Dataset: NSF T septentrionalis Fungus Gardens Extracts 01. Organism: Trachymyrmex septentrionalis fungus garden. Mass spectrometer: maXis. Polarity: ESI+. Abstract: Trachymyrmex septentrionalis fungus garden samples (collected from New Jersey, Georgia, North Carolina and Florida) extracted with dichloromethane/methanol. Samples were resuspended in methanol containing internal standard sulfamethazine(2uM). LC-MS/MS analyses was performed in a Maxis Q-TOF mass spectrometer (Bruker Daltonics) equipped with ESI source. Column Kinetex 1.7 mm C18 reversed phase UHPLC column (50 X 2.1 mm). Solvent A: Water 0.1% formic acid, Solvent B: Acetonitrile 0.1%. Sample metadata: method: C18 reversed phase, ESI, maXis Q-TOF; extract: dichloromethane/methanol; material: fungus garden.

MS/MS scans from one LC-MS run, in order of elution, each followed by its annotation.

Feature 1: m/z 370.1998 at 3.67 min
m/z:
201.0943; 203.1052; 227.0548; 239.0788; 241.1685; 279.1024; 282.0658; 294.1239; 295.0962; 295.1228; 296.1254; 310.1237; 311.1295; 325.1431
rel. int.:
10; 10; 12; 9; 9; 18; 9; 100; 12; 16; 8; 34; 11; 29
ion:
-; -; -; -; -; -; -; C19H18O3+•; -; -; -; -; -; C20H21O4+
What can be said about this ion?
The ion is C22H28NO4+. Confidence 0.94.

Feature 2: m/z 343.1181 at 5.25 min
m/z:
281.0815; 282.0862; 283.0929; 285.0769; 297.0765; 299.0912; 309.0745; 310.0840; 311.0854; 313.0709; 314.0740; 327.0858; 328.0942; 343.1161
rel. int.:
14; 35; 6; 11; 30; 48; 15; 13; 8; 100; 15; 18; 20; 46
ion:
C17H13O4+; -; -; -; C17H13O5+; C17H15O5+; C18H13O5+; C18H14O5+•; -; C17H13O6+; -; C18H15O6+; C18H16O6+•; precursor
What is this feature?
Scutellarein tetramethyl ether, COc1ccc(-c2cc(=O)c3c(OC)c(OC)c(OC)cc3o2)cc1 or a close isomer (C19H18O6, [M+H]+). Confidence 0.98.
Candidates for C19H18O6 [M+H]+, with the chance of each: 40% Scutellarein tetramethyl ether, COc1ccc(-c2cc(=O)c3c(OC)c(OC)c(OC)cc3o2)cc1; 3% 2-(4-hydroxy-3-methylphenyl)-5,6,7-trimethoxychromen-4-one, COc1cc2oc(-c3ccc(O)c(C)c3)cc(=O)c2c(OC)c1OC; 57% other

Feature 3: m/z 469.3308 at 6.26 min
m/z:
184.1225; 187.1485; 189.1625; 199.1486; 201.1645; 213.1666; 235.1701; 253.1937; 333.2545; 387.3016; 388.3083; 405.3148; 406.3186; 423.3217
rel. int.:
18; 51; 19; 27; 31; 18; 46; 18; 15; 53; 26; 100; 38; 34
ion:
-; C14H19+; -; C15H19+; C15H21+; -; C15H23O2+; C19H25+; -; -; -; C29H41O+; -; -
What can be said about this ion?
The ion is C30H45O4+. Confidence 0.99.
